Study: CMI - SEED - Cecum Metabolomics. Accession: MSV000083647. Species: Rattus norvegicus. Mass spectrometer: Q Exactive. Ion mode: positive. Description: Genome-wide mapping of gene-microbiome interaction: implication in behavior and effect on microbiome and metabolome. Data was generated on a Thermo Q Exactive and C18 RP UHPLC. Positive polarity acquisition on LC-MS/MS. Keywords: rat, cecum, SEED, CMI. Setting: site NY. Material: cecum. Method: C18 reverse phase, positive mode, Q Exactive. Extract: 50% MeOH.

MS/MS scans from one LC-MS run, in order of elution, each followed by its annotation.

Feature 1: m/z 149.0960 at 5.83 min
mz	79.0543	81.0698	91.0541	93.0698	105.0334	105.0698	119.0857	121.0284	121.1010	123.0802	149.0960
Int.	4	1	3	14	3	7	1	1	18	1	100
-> Composition C10H13O+; not identified further. Estimated probability 1.00.
Assigned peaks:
79.0543 C6H7+ (C4H6O lost)
91.0541 C7H7+ (C3H6O lost)
93.0698 C7H9+ (C3H4O lost)
105.0334 C7H5O+ (C3H8 lost)
105.0698 C8H9+ (C2H4O lost)
119.0857 C9H11+ (CH2O lost)
121.1010 C9H13+ (CO lost)
123.0802 C8H11O+ (C2H2 lost)
149.0960 C10H13O+ (precursor)

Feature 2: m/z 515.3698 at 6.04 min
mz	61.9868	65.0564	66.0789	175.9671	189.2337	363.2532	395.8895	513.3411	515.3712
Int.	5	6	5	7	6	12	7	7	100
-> No annotation.

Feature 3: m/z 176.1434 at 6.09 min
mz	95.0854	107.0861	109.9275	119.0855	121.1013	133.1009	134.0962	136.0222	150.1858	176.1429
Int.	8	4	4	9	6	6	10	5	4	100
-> Composition C12H18N+; not identified further. Estimated probability 0.99.
Assigned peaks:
95.0854 C7H11+ (C5H7N lost)
107.0861 C8H11+ (C4H7N lost)
119.0855 C9H11+ (C3H7N lost)
121.1013 C9H13+ (C3H5N lost)
133.1009 C10H13+ (C2H5N lost)
134.0962 C9H12N+ (C3H6 lost)
176.1429 C12H18N+ (precursor)

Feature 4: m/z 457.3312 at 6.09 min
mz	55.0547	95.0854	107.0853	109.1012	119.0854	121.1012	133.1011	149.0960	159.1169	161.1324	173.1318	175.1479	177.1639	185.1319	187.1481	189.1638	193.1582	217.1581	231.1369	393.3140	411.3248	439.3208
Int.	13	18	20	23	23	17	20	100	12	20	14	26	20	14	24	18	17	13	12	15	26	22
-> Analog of Betulonic acid (C=C(C)C1CCC2(C(=O)O)CCC3(C)C(CCC4C5(C)CCC(=O)C(C)(C)C5CCC43C)C12); mass difference +1.9793, +O -CH2. So [M+H]+ of C29H44O4. The formula is firmer than the structure.
Assigned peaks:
95.0854 C7H11+
107.0853 C8H11+
109.1012 C8H13+
119.0854 C9H11+
121.1012 C9H13+
133.1011 C10H13+
149.0960 C10H13O+
159.1169 C12H15+
161.1324 C12H17+
173.1318 C13H17+
175.1479 C13H19+
177.1639 C13H21+
185.1319 C14H17+
187.1481 C14H19+
189.1638 C14H21+
193.1582 C13H21O+
217.1581 C15H21O+
393.3140 C28H41O+ (CH2O2 + H2O lost)
411.3248 C28H43O2+ (CH2O2 lost)
439.3208 C29H43O3+ (H2O lost)

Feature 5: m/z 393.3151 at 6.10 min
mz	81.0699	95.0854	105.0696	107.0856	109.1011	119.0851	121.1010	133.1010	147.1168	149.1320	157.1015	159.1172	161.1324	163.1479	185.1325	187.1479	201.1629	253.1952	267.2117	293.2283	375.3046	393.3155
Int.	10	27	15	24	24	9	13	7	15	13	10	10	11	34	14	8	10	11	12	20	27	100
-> Composition C28H41O+; not identified further. Estimated probability 0.90.
Assigned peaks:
81.0699 C6H9+
95.0854 C7H11+
105.0696 C8H9+
107.0856 C8H11+
109.1011 C8H13+
119.0851 C9H11+
121.1010 C9H13+
133.1010 C10H13+
147.1168 C11H15+
149.1320 C11H17+
157.1015 C12H13+
159.1172 C12H15+
161.1324 C12H17+
163.1479 C12H19+
185.1325 C14H17+
187.1479 C14H19+
201.1629 C15H21+
253.1952 C19H25+
375.3046 C28H39+ (H2O lost)
393.3155 C28H41O+ (precursor)

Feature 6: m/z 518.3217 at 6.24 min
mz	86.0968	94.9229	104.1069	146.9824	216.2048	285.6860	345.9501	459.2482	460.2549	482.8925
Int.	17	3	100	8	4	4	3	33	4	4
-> [M+Na]+ of LPC 16:0, C24H50NO7P; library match, given at the level the spectrum supports. The spectrum gives chain length, not branching or attachment site.
Assigned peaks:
86.0968 C5H12N+
104.1069 C5H14NO+
146.9824 C2H5NaO4P+
459.2482 C21H41NaO7P+ (C3H9N lost)

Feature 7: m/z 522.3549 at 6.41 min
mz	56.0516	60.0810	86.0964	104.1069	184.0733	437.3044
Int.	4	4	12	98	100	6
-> Fragments are those of a lysophosphatidylcholine. Mass fits LPC 18:1, C26H52NO7P, as [M+H]+.
Assigned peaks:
60.0810 C3H10N+
86.0964 C5H12N+
104.1069 C5H14NO+
184.0733 C5H15NO4P+

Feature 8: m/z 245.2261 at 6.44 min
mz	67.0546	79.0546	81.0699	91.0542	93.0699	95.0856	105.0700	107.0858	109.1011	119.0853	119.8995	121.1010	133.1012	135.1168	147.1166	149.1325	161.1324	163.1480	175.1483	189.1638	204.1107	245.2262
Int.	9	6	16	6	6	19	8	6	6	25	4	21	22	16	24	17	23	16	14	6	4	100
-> Composition C18H29+; not identified further. Estimated probability 1.00.
Assigned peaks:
67.0546 C5H7+
79.0546 C6H7+
81.0699 C6H9+
91.0542 C7H7+
93.0699 C7H9+
95.0856 C7H11+
105.0700 C8H9+
107.0858 C8H11+
109.1011 C8H13+
119.0853 C9H11+
121.1010 C9H13+
133.1012 C10H13+
135.1168 C10H15+
147.1166 C11H15+ (C7H14 lost)
149.1325 C11H17+ (C7H12 lost)
161.1324 C12H17+ (C6H12 lost)
163.1480 C12H19+ (C6H10 lost)
175.1483 C13H19+ (C5H10 lost)
189.1638 C14H21+ (C4H8 lost)
245.2262 C18H29+ (precursor)

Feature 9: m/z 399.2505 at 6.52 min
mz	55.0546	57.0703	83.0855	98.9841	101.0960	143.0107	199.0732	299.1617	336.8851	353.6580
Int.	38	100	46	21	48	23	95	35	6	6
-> Best structure, with high confidence: Tri(butoxyethyl)phosphate, CCCCOCCOP(=O)(OCCOCCCC)OCCOCCCC (C18H39O7P, [M+H]+). Estimated probability 0.97.
Assigned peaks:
55.0546 C4H7+
57.0703 C4H9+ (piece *CCCC)
83.0855 C6H11+
98.9841 H4O4P+
101.0960 C6H13O+ (piece *CCOCCCC)
143.0107 C2H8O5P+
199.0732 C6H16O5P+
299.1617 C12H28O6P+ (piece *OP(=O)(OCCOCCCC)OCCOCCCC)
Ranked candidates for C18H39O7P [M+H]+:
97% Tri(butoxyethyl)phosphate, CCCCOCCOP(=O)(OCCOCCCC)OCCOCCCC
3% not listed

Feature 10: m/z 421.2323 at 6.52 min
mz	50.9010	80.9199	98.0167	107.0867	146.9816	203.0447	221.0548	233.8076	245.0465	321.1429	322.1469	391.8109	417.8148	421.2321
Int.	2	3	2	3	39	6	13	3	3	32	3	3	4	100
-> Ion C18H39NaO7P+, likely [M+Na]+ of C18H39O7P; structure open. Estimated probability 0.98.
Assigned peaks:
146.9816 C2H5NaO4P+
203.0447 C6H13NaO4P+
221.0548 C6H15NaO5P+
321.1429 C12H27NaO6P+
421.2321 C18H39NaO7P+ (precursor)
Ranked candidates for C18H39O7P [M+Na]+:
17% Tri(butoxyethyl)phosphate, CCCCOCCOP(=O)(OCCOCCCC)OCCOCCCC
83% not listed

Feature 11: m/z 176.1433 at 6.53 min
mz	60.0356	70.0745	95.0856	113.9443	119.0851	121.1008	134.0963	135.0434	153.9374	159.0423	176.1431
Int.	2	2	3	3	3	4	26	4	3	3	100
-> Composition C12H18N+; not identified further. Estimated probability 0.99.
Assigned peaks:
95.0856 C7H11+ (C5H7N lost)
119.0851 C9H11+ (C3H7N lost)
121.1008 C9H13+ (C3H5N lost)
134.0963 C9H12N+ (C3H6 lost)
176.1431 C12H18N+ (precursor)

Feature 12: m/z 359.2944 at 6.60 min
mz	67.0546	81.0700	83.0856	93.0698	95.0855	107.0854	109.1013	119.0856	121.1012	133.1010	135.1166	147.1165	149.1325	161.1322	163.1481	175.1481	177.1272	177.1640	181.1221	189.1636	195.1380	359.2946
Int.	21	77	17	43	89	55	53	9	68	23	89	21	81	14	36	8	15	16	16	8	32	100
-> Putatively Lithocholic acid (C24H40O3, [M+H-H2O]+): CC(CCC(=O)O)C1CCC2C3CCC4CC(O)CCC4(C)C3CCC12C.
Assigned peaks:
67.0546 C5H7+
81.0700 C6H9+
83.0856 C6H11+
93.0698 C7H9+
95.0855 C7H11+
107.0854 C8H11+
109.1013 C8H13+
119.0856 C9H11+
121.1012 C9H13+
133.1010 C10H13+
135.1166 C10H15+
147.1165 C11H15+
149.1325 C11H17+
161.1322 C12H17+
163.1481 C12H19+
175.1481 C13H19+
177.1272 C12H17O+
177.1640 C13H21+
181.1221 C11H17O2+
189.1636 C14H21+
195.1380 C12H19O2+
359.2946 C24H39O2+ (precursor)

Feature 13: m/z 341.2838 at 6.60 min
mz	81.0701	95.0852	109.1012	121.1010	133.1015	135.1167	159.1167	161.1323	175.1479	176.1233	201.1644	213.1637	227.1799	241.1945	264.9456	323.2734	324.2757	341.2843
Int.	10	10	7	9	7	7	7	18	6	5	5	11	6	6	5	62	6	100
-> Composition C24H37O+; not identified further. Estimated probability 1.00.
Assigned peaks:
81.0701 C6H9+
95.0852 C7H11+
109.1012 C8H13+
121.1010 C9H13+
133.1015 C10H13+
135.1167 C10H15+
159.1167 C12H15+
161.1323 C12H17+
175.1479 C13H19+
201.1644 C15H21+
213.1637 C16H21+
227.1799 C17H23+
241.1945 C18H25+
323.2734 C24H35+ (H2O lost)
341.2843 C24H37O+ (precursor)

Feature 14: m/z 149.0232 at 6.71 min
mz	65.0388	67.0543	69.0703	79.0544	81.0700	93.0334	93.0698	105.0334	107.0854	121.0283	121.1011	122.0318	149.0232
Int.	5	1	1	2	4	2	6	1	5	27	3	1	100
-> Composition C8H5O3+; not identified further. Estimated probability 1.00.
Assigned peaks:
65.0388 C5H5+ (C3O3 lost)
93.0334 C6H5O+ (C2O2 lost)
121.0283 C7H5O2+ (CO lost)
149.0232 C8H5O3+ (precursor)

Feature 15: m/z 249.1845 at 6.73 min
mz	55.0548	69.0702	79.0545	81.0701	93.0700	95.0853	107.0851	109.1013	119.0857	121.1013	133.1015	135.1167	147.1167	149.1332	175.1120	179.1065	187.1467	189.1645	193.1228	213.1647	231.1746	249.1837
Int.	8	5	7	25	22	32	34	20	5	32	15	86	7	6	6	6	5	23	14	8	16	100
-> Composition C16H25O2+; not identified further. Estimated probability 1.00.
Assigned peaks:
55.0548 C4H7+
69.0702 C5H9+
79.0545 C6H7+
81.0701 C6H9+
93.0700 C7H9+
95.0853 C7H11+
107.0851 C8H11+
109.1013 C8H13+
119.0857 C9H11+
121.1013 C9H13+
133.1015 C10H13+
135.1167 C10H15+
147.1167 C11H15+
149.1332 C11H17+
175.1120 C12H15O+ (C4H10O lost)
179.1065 C11H15O2+ (C5H10 lost)
189.1645 C14H21+ (C2H4O2 lost)
193.1228 C12H17O2+ (C4H8 lost)
231.1746 C16H23O+ (H2O lost)
249.1837 C16H25O2+ (precursor)

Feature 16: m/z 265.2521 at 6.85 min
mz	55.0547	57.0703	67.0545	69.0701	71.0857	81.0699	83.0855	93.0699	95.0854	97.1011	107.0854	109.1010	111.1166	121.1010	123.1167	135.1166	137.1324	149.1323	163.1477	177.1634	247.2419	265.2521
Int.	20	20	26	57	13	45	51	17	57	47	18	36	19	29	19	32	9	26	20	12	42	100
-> FA 18:1, C18H34O2, [M+H-H2O]+ (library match).
Assigned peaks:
55.0547 C4H7+
57.0703 C4H9+
67.0545 C5H7+
69.0701 C5H9+
71.0857 C5H11+
81.0699 C6H9+
83.0855 C6H11+
93.0699 C7H9+
95.0854 C7H11+
97.1011 C7H13+
107.0854 C8H11+
109.1010 C8H13+
111.1166 C8H15+
121.1010 C9H13+
123.1167 C9H15+
135.1166 C10H15+
137.1324 C10H17+
149.1323 C11H17+
163.1477 C12H19+
177.1634 C13H21+ (C5H12O lost)
247.2419 C18H31+ (H2O lost)
265.2521 C18H33O+ (precursor)

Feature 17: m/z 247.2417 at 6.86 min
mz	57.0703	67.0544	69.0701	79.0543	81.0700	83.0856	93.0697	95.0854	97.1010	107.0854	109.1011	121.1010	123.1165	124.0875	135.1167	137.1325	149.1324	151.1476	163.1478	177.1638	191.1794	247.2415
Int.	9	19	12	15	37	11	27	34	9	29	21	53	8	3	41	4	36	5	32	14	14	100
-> Composition C18H31+; not identified further. Estimated probability 1.00.
Assigned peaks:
57.0703 C4H9+
67.0544 C5H7+
69.0701 C5H9+
79.0543 C6H7+
81.0700 C6H9+
83.0856 C6H11+
93.0697 C7H9+
95.0854 C7H11+
97.1010 C7H13+
107.0854 C8H11+
109.1011 C8H13+
121.1010 C9H13+
123.1165 C9H15+
135.1167 C10H15+
137.1325 C10H17+
149.1324 C11H17+ (C7H14 lost)
151.1476 C11H19+ (C7H12 lost)
163.1478 C12H19+ (C6H12 lost)
177.1638 C13H21+ (C5H10 lost)
191.1794 C14H23+ (C4H8 lost)
247.2415 C18H31+ (precursor)

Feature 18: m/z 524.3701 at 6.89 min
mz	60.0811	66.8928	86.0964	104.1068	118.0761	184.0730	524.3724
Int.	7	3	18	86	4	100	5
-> Fragments are those of a lysophosphatidylcholine. Mass fits LPC 18:0, C26H54NO7P, as [M+H]+. Branching and the place of the chain on the backbone are not determined.
Assigned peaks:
60.0811 C3H10N+
86.0964 C5H12N+
104.1068 C5H14NO+
184.0730 C5H15NO4P+
524.3724 C26H55NO7P+ (precursor)

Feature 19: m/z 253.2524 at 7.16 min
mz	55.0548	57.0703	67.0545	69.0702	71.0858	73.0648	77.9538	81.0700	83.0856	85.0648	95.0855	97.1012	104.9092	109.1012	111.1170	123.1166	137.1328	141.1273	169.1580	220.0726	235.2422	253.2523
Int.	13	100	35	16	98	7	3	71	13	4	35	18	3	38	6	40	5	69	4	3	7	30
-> Composition C17H33O+; not identified further. Class: Fatty Acyls. Estimated probability 1.00.
Assigned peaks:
55.0548 C4H7+
57.0703 C4H9+
67.0545 C5H7+
69.0702 C5H9+
71.0858 C5H11+
73.0648 C4H9O+
81.0700 C6H9+
83.0856 C6H11+
95.0855 C7H11+
97.1012 C7H13+
109.1012 C8H13+
111.1170 C8H15+
123.1166 C9H15+
137.1328 C10H17+
141.1273 C9H17O+
235.2422 C17H31+ (H2O lost)
253.2523 C17H33O+ (precursor)

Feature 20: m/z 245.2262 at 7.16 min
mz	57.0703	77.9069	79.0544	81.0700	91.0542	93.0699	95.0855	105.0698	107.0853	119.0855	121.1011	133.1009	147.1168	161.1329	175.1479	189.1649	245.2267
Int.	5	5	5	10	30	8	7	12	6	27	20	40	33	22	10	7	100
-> Composition C18H29+; not identified further. Estimated probability 1.00.
Assigned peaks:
57.0703 C4H9+
79.0544 C6H7+
81.0700 C6H9+
91.0542 C7H7+
93.0699 C7H9+
95.0855 C7H11+
105.0698 C8H9+
107.0853 C8H11+
119.0855 C9H11+
121.1011 C9H13+
133.1009 C10H13+
147.1168 C11H15+ (C7H14 lost)
161.1329 C12H17+ (C6H12 lost)
175.1479 C13H19+ (C5H10 lost)
245.2267 C18H29+ (precursor)

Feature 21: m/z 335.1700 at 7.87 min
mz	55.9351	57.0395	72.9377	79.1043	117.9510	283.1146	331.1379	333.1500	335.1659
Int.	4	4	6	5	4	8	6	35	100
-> No annotation.

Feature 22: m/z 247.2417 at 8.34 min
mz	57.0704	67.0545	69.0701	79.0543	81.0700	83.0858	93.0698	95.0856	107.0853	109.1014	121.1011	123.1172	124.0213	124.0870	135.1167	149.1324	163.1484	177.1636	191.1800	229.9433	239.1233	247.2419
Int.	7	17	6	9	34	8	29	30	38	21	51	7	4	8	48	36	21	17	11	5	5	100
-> Composition C18H31+; not identified further. Estimated probability 1.00.
Assigned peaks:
57.0704 C4H9+
67.0545 C5H7+
69.0701 C5H9+
79.0543 C6H7+
81.0700 C6H9+
83.0858 C6H11+
93.0698 C7H9+
95.0856 C7H11+
107.0853 C8H11+
109.1014 C8H13+
121.1011 C9H13+
123.1172 C9H15+
135.1167 C10H15+
149.1324 C11H17+ (C7H14 lost)
163.1484 C12H19+ (C6H12 lost)
177.1636 C13H21+ (C5H10 lost)
191.1800 C14H23+ (C4H8 lost)
247.2419 C18H31+ (precursor)

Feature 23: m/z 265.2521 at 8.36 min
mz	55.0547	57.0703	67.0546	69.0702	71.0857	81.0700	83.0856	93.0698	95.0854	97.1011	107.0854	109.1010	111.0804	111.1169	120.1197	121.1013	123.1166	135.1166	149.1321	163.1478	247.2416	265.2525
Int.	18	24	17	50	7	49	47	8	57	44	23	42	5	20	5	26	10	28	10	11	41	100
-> Lipid FA 18:1 (C18H34O2, [M+H-H2O]+), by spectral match.
Assigned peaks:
55.0547 C4H7+
57.0703 C4H9+
67.0546 C5H7+
69.0702 C5H9+
71.0857 C5H11+
81.0700 C6H9+
83.0856 C6H11+
93.0698 C7H9+
95.0854 C7H11+
97.1011 C7H13+
107.0854 C8H11+
109.1010 C8H13+
111.0804 C7H11O+
111.1169 C8H15+
121.1013 C9H13+
123.1166 C9H15+
135.1166 C10H15+
149.1321 C11H17+
163.1478 C12H19+
247.2416 C18H31+ (H2O lost)
265.2525 C18H33O+ (precursor)

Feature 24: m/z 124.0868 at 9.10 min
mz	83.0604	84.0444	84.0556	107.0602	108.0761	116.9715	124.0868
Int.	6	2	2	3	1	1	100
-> Composition C6H10N3+; not identified further. Class: Diazines. Estimated probability 1.00.
Assigned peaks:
83.0604 C4H7N2+ (C2H3N lost)
84.0556 C3H6N3+ (C3H4 lost)
107.0602 C6H7N2+ (NH3 lost)
124.0868 C6H10N3+ (precursor)

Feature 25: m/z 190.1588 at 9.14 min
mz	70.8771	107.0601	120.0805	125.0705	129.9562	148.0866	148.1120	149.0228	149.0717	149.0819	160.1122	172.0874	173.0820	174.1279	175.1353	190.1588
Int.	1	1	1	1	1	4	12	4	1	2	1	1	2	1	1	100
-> Composition C13H20N+; not identified further. Estimated probability 1.00.
Assigned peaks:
120.0805 C8H10N+ (C5H10 lost)
148.1120 C10H14N+ (C3H6 lost)
160.1122 C11H14N+ (C2H6 lost)
174.1279 C12H16N+ (CH4 lost)
190.1588 C13H20N+ (precursor)
Ranked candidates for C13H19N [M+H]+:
4% 3,3-dimethyl-6-propan-2-yl-1,2-dihydroindole, CC(C)c1ccc2c(c1)NCC2(C)C
4% 2-methyl-8-propan-2-yl-1,2,3,4-tetrahydroquinoline, CC1CCc2cccc(C(C)C)c2N1
4% 3,3-dimethyl-7-propan-2-yl-1,2-dihydroindole, CC(C)c1cccc2c1NCC2(C)C
88% not listed
